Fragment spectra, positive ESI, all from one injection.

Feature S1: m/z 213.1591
96.081 / 7 C6H10N+
98.096 / 52 C6H12N+
112.112 / 43 C7H14N+
113.107 / 3
114.091 / 3
138.127 / 23 C9H16N+ loss of C2H5NO2
153.138 / 100 C9H17N2+ loss of C2H4O2
196.169 / 2
213.159 / 75 C11H21N2O2+ (precursor)
Call: Likely formula C11H20N2O2 ([M+H]+, ion C11H21N2O2+). Estimated probability 0.90. RT = 34.4 min

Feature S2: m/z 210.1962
96.080 / 3
98.096 / 19 C6H12N+
113.107 / 12 C6H13N2+ loss of C6H11N
138.127 / 46 C9H16N+ loss of C3H8N2
148.111 / 3
150.091 / 3
153.138 / 100 C9H17N2+ loss of C3H7N
164.106 / 3
192.137 / 3
193.169 / 9 C12H21N2+ loss of NH3
210.196 / 21 C12H24N3+ (precursor)
Call: Likely formula C12H23N3 ([M+H]+, ion C12H24N3+). Estimated probability 0.85. RT = 34.5 min

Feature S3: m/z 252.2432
98.096 / 5 C6H12N+
113.107 / 3
138.127 / 9 C9H16N+
140.143 / 100 C9H18N+
153.138 / 49 C9H17N2+ loss of C6H13N
155.154 / 5 C9H19N2+ loss of C6H11N
180.174 / 14 C12H22N+ loss of C3H8N2
195.185 / 18 C12H23N2+ loss of C3H7N
252.243 / 22 C15H30N3+ (precursor)
Call: Likely formula C15H29N3 ([M+H]+, ion C15H30N3+). Estimated probability 0.98. RT = 34.5 min

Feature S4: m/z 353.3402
95.085 / 41 C7H11+
97.101 / 47 C7H13+
107.085 / 20 C8H11+
109.101 / 100 C8H13+
111.117 / 45 C8H15+
115.075 / 9 C6H11O2+
121.101 / 23 C9H13+
123.117 / 54 C9H15+
125.096 / 33 C8H13O+
125.132 / 15 C9H17+
127.111 / 10 C8H15O+
135.117 / 18 C10H15+
137.132 / 25 C10H17+
139.111 / 10 C9H15O+
149.132 / 57 C11H17+
151.148 / 33 C11H19+
163.148 / 14 C12H19+
165.163 / 9 C12H21+
167.143 / 7 C11H19O+
177.163 / 9 C13H21+
191.179 / 21 C14H23+
254.284 / 7
277.288 / 8 C20H37+ loss of C3H8O2
317.319 / 12 C23H41+ loss of 2 H2O
324.326 / 5
335.331 / 14 C23H43O+ loss of H2O
336.325 / 17
353.340 / 82 C23H45O2+ (precursor)
Call: Likely formula C23H44O2 ([M+H]+, ion C23H45O2+). Estimated probability 0.90. RT = 34.8 min

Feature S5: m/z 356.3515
95.085 / 1
97.101 / 2 C7H13+
100.076 / 2 C5H10NO+
103.075 / 1 C5H11O2+
109.101 / 1
111.116 / 2 C8H15+
270.277 / 1
272.291 / 1
282.315 / 3 C19H40N+ loss of C3H6O2
285.009 / 1
286.010 / 1
295.299 / 4 C20H39O+ loss of C2H7NO
296.330 / 7 C20H42N+ loss of C2H4O2
298.313 / 1
299.177 / 1
300.181 / 2
300.325 / 10 C19H42NO+ loss of C3H4O
308.331 / 2 C21H42N+ loss of CH4O2
310.347 / 2 C21H44N+ loss of CH2O2
312.325 / 1 C20H42NO+ loss of C2H4O
314.341 / 25 C20H44NO+ loss of C2H2O
326.341 / 8 C21H44NO+ loss of CH2O
328.356 / 4 C21H46NO+ loss of CO
337.366 / 1
338.341 / 22 C22H44NO+ loss of H2O
356.352 / 100 C22H46NO2+ (precursor)
Call: Likely formula C22H45NO2 ([M+H]+, ion C22H46NO2+). Estimated probability 0.97. RT = 34.9 min

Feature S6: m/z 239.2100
95.085 / 4
98.096 / 22 C6H12N+
107.085 / 2
116.968 / 5
121.101 / 3
124.112 / 21 C8H14N+
125.096 / 30 C8H13O+
126.127 / 11 C8H16N+
127.131 / 7
137.132 / 2
138.127 / 16 C9H16N+
139.111 / 33 C9H15O+
140.126 / 3
140.143 / 3
156.138 / 3
164.143 / 21 C11H18N+ loss of C3H9NO
165.127 / 7 C11H17O+ loss of C3H10N2
178.159 / 8 C12H20N+ loss of C2H7NO
179.143 / 3
182.153 / 100 C11H20NO+ loss of C3H7N
196.169 / 34 C12H22NO+ loss of C2H5N
221.201 / 12 C14H25N2+ loss of H2O
222.185 / 30 C14H24NO+ loss of NH3
239.211 / 93 C14H27N2O+ (precursor)
Call: Likely formula C14H26N2O ([M+H]+, ion C14H27N2O+). Estimated probability 0.71. RT = 35.0 min

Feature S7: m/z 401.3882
311.294 / 2
344.331 / 70 C24H42N+ loss of C3H7N
384.362 / 26 C27H46N+ loss of NH3
401.385 / 100 C27H49N2+ (precursor)
Call: Likely formula C27H48N2 ([M+H]+, ion C27H49N2+). Estimated probability 0.85. RT = 35.0 min

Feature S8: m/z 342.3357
95.085 / 6 C7H11+
97.101 / 14 C7H13+
102.091 / 8 C5H12NO+
103.094 / 3
104.070 / 2
109.101 / 5 C8H13+
111.117 / 6 C8H15+
114.128 / 3
118.086 / 3
123.116 / 2
142.122 / 2
254.247 / 4 C16H32NO+ loss of C5H12O
254.284 / 5 C17H36N+ loss of C4H8O2
268.298 / 3
270.316 / 5 C18H40N+ loss of C3H4O2
272.257 / 100 C16H34NO2+ loss of C5H10
272.293 / 11 C17H38NO+ loss of C4H6O
282.315 / 8 C19H40N+ loss of C2H4O2
284.266 / 6
296.330 / 8 C20H42N+ loss of CH2O2
298.310 / 15 C19H40NO+ loss of C2H4O
309.289 / 2
312.325 / 16 C20H42NO+ loss of CH2O
314.342 / 2
324.326 / 14 C21H42NO+ loss of H2O
Call: Likely formula C21H43NO2 ([M+H]+, ion C21H44NO2+). Estimated probability 0.84. RT = 35.3 min

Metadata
Sample origin: Homo sapiens
Instrument: LTQ Orbitrap Velos
Run details: treatment: icMERS-CoV infection; material: primary human airway epithelial cells; time: 24 h; method: lipidomics LC-MS/MS positive mode, HSS T3 column, LTQ Orbitrap Velos
Study: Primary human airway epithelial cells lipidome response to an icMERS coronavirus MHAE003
